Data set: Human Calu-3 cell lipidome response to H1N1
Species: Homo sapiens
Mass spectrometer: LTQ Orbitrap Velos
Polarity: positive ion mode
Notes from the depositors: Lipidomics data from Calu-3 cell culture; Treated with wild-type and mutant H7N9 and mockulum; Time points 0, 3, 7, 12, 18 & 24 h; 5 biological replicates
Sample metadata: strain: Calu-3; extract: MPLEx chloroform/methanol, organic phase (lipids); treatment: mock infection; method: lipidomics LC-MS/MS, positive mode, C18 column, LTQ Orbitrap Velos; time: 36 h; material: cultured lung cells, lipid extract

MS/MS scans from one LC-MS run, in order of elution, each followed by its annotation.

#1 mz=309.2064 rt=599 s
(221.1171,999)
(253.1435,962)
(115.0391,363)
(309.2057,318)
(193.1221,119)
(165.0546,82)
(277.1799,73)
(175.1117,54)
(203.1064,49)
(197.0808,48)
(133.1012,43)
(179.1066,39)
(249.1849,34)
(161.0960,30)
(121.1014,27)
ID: Ion formula C18H29O4+; adduct and structure open.
Assigned peaks: 309.2057 C18H29O4+ precursor; 277.1799 C17H25O3+; 253.1435 C14H21O4+; 221.1171 C13H17O3+; 197.0808 C10H13O4+; 193.1221 C12H17O2+; 175.1117 C12H15O+; 165.0546 C9H9O3+; 133.1012 C10H13+; 115.0391 C5H7O3+

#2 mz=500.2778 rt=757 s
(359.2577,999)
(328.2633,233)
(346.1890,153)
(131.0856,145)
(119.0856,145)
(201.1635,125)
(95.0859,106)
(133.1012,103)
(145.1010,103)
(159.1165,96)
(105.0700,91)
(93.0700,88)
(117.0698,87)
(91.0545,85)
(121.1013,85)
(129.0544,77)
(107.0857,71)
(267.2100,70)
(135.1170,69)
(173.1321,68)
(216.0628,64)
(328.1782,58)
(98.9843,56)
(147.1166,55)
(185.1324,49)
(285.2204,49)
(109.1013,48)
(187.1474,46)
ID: Level 3: LPE 20:5 | C25H42NO7P | [M+H]+.
Assigned peaks: 359.2577 C23H35O3+; 328.2633 C22H34NO+; 285.2204 C20H29O+; 267.2100 C20H27+; 216.0628 C5H15NO6P+; 201.1635 C15H21+; 187.1474 C14H19+; 185.1324 C14H17+; 173.1321 C13H17+; 159.1165 C12H15+; 147.1166 C11H15+; 145.1010 C11H13+; 135.1170 C10H15+; 133.1012 C10H13+; 131.0856 C10H11+; 129.0544 C6H9O3+; 121.1013 C9H13+; 119.0856 C9H11+; 117.0698 C9H9+; 109.1013 C8H13+; 107.0857 C8H11+; 105.0700 C8H9+; 98.9843 H4O4P+; 95.0859 C7H11+; 93.0700 C7H9+; 91.0545 C7H7+

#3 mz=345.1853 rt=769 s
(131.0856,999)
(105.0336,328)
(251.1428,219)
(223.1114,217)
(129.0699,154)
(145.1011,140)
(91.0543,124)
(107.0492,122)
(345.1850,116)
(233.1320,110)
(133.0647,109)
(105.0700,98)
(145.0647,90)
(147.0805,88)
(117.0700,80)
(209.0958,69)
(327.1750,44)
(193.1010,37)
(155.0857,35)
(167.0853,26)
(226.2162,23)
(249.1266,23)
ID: Best ion formula, uncertain: C24H25O2+.
Assigned peaks: 345.1850 C24H25O2+ precursor; 327.1750 C24H23O+; 251.1428 C18H19O+; 233.1320 C18H17+; 223.1114 C16H15O+; 209.0958 C15H13O+; 147.0805 C10H11O+; 145.1011 C11H13+; 145.0647 C10H9O+; 133.0647 C9H9O+; 131.0856 C10H11+; 129.0699 C10H9+; 117.0700 C9H9+; 107.0492 C7H7O+; 105.0700 C8H9+; 105.0336 C7H5O+; 91.0543 C7H7+

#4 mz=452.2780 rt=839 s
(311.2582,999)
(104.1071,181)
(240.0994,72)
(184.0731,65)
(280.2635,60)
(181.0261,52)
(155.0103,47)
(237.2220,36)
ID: Ion formula C21H43NO7P+; adduct and structure open.
Assigned peaks: 311.2582 C19H35O3+; 280.2635 C18H34NO+; 240.0994 C8H19NO5P+; 184.0731 C5H15NO4P+; 181.0261 C5H10O5P+; 155.0103 C3H8O5P+; 104.1071 C5H14NO+

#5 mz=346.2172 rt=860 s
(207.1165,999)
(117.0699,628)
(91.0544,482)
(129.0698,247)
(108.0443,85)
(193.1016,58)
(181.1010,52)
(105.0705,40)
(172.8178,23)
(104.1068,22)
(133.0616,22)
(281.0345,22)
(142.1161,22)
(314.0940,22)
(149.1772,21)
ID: Best ion formula, uncertain: C24H28NO+.
Assigned peaks: 207.1165 C16H15+; 193.1016 C15H13+; 181.1010 C14H13+; 129.0698 C10H9+; 117.0699 C9H9+; 108.0443 C6H6NO+; 91.0544 C7H7+

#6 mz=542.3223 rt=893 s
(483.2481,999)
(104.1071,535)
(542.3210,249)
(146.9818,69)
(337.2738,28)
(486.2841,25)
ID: Ion C26H50NNaO7P+, likely [M+Na]+ of C26H50NO7P; structure open.
Assigned peaks: 542.3210 C26H50NNaO7P+ precursor; 483.2481 C23H41NaO7P+; 146.9818 C2H5NaO4P+; 104.1071 C5H14NO+

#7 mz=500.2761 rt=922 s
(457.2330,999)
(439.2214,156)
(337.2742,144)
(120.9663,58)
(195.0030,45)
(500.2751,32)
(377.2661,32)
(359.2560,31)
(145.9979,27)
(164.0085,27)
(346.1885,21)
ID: [M+Na]+ of LPE 18:2, C23H44NO7P.
Assigned peaks: 500.2751 C23H44NNaO7P+ precursor; 457.2330 C21H39NaO7P+; 439.2214 C21H37NaO6P+; 337.2742 C21H37O3+; 195.0030 C3H9NaO6P+

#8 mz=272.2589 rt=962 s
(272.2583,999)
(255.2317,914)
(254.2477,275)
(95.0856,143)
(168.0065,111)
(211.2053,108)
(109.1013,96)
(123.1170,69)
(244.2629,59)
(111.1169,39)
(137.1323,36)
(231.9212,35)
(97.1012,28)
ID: Formula C16H33NO2, ion [M+H]+. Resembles Myristoyl Ethanolamide (C(CC)CCCCCCCCCCC(=O)NCCO) but not peak for peak; possibly an isomer. Shorthand NAE 14:0. Chain, branch and double-bond positions are not determined.
Assigned peaks: 272.2583 C16H34NO2+ precursor; 255.2317 C16H31O2+; 254.2477 C16H32NO+; 211.2053 C14H27O+; 123.1170 C9H15+; 111.1169 C8H15+; 109.1013 C8H13+; 97.1012 C7H13+; 95.0856 C7H11+

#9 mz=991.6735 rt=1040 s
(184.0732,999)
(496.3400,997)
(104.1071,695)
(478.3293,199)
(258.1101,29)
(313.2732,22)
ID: Ion formula C48H101N2O14P2+; adduct and structure open. Likely class: Glycerophospholipids.
Assigned peaks: 478.3293 C24H49NO6P+; 184.0732 C5H15NO4P+; 104.1071 C5H14NO+

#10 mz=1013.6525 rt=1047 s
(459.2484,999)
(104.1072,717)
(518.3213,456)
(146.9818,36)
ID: Ion formula C48H100N2NaO14P2+; adduct and structure open. Likely class: Glycerophospholipids.
Assigned peaks: 518.3213 C24H50NNaO7P+; 104.1072 C5H14NO+

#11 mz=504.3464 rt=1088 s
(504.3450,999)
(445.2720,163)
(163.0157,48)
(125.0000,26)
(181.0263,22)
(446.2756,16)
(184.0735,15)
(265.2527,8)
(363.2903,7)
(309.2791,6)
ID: Ion formula C26H51NO6P+; adduct and structure open.
Assigned peaks: 504.3450 C26H51NO6P+ precursor; 445.2720 C23H42O6P+; 265.2527 C18H33O+; 184.0735 C5H15NO4P+; 181.0263 C5H10O5P+; 163.0157 C5H8O4P+; 125.0000 C2H6O4P+

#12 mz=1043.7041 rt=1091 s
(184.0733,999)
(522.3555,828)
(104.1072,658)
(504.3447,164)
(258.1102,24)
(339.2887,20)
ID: Ion formula C52H105N2O14P2+; adduct and structure open.
Assigned peaks: 504.3447 C26H51NO6P+; 184.0733 C5H15NO4P+; 104.1072 C5H14NO+

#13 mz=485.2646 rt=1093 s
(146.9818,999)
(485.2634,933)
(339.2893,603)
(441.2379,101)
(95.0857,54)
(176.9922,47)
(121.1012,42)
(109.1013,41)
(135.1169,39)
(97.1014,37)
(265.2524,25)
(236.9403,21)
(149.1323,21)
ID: Best ion formula, uncertain: C23H43NaO7P+.
Assigned peaks: 485.2634 C23H43NaO7P+ precursor; 441.2379 C21H39NaO6P+; 339.2893 C21H39O3+; 176.9922 C3H7NaO5P+; 146.9818 C2H5NaO4P+; 121.1012 C9H13+; 109.1013 C8H13+; 95.0857 C7H11+

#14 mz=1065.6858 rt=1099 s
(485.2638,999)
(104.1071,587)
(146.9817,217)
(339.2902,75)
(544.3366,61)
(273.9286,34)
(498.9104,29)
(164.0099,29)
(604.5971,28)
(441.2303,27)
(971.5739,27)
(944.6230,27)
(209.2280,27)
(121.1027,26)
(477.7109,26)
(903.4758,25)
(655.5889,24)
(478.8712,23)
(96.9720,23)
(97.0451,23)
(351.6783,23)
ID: Ion formula C52H104N2NaO14P2+; adduct and structure open.
Assigned peaks: 146.9817 C2H5NaO4P+; 104.1071 C5H14NO+

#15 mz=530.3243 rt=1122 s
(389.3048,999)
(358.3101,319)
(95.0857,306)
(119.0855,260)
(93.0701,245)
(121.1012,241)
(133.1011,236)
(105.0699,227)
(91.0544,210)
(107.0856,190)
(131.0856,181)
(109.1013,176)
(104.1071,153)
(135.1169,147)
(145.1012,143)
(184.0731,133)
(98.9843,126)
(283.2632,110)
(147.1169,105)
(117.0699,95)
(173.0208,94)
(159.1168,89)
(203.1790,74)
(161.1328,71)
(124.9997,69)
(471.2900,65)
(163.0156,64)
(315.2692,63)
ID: Ion formula C27H49NO7P+; adduct and structure open. Likely class: Glycerophospholipids.
Assigned peaks: 389.3048 C25H41O3+; 358.3101 C24H40NO+; 315.2692 C22H35O+; 283.2632 C18H35O2+; 203.1790 C15H23+; 184.0731 C5H15NO4P+; 173.0208 C3H10O6P+; 163.0156 C5H8O4P+; 161.1328 C12H17+; 159.1168 C12H15+; 147.1169 C11H15+; 145.1012 C11H13+; 135.1169 C10H15+; 133.1011 C10H13+; 131.0856 C10H11+; 124.9997 C2H6O4P+; 121.1012 C9H13+; 119.0855 C9H11+; 117.0699 C9H9+; 109.1013 C8H13+; 107.0856 C8H11+; 105.0699 C8H9+; 104.1071 C5H14NO+; 98.9843 H4O4P+; 95.0857 C7H11+; 93.0701 C7H9+; 91.0544 C7H7+

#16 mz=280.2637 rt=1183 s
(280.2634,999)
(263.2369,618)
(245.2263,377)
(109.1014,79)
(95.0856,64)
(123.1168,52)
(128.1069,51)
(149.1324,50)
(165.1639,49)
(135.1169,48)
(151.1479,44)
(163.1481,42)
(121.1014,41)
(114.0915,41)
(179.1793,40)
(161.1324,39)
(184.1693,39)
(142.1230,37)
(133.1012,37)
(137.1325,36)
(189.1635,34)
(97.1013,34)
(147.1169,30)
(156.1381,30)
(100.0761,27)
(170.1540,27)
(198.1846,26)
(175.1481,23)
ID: Ion formula C18H34NO+; adduct and structure open.
Assigned peaks: 280.2634 C18H34NO+ precursor; 263.2369 C18H31O+; 245.2263 C18H29+; 198.1846 C12H24NO+; 184.1693 C11H22NO+; 179.1793 C13H23+; 170.1540 C10H20NO+; 165.1639 C12H21+; 163.1481 C12H19+; 156.1381 C9H18NO+; 151.1479 C11H19+; 149.1324 C11H17+; 147.1169 C11H15+; 142.1230 C8H16NO+; 137.1325 C10H17+; 135.1169 C10H15+; 133.1012 C10H13+; 128.1069 C7H14NO+; 123.1168 C9H15+; 121.1014 C9H13+; 114.0915 C6H12NO+; 109.1014 C8H13+; 100.0761 C5H10NO+; 97.1013 C7H13+; 95.0856 C7H11+

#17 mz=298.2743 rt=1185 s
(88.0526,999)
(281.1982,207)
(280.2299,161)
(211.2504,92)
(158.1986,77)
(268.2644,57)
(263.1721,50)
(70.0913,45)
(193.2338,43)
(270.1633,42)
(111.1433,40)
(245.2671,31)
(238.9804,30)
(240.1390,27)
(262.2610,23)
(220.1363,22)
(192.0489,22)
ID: Ion formula C18H36NO2+; adduct and structure open.
Assigned peaks: 268.2644 C17H34NO+

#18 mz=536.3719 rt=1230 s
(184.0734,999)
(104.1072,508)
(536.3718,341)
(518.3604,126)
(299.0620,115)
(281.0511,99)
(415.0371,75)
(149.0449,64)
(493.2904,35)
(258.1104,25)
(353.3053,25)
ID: LPC 19:1, C27H54NO7P, [M+H]+; lysophosphatidylcholine by its class-specific fragments.
Assigned peaks: 536.3718 C27H55NO7P+ precursor; 518.3604 C27H53NO6P+; 184.0734 C5H15NO4P+; 104.1072 C5H14NO+

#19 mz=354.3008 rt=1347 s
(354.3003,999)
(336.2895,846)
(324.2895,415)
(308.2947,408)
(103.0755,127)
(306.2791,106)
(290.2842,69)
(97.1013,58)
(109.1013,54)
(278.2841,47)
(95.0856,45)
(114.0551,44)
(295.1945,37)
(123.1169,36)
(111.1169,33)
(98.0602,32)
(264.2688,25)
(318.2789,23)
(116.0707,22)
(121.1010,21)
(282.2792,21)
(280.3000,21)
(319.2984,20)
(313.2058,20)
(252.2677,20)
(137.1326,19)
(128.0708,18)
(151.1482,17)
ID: Ion formula C21H40NO3+; adduct and structure open.
Assigned peaks: 354.3003 C21H40NO3+ precursor; 336.2895 C21H38NO2+; 324.2895 C20H38NO2+; 308.2947 C20H38NO+; 306.2791 C20H36NO+; 290.2842 C20H36N+; 278.2841 C19H36N+; 123.1169 C9H15+; 114.0551 C5H8NO2+; 109.1013 C8H13+; 103.0755 C5H11O2+; 97.1013 C7H13+; 95.0856 C7H11+

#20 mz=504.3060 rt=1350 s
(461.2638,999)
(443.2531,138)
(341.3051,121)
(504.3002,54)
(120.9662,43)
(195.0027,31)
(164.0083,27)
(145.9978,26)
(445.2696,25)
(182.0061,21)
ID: C23H48NO7P, seen as [M+Na]+: LPE 18:0.
Assigned peaks: 461.2638 C21H43NaO7P+; 443.2531 C21H41NaO6P+; 341.3051 C21H41O3+; 195.0027 C3H9NaO6P+; 164.0083 C2H8NNaO4P+; 145.9978 C2H6NNaO3P+
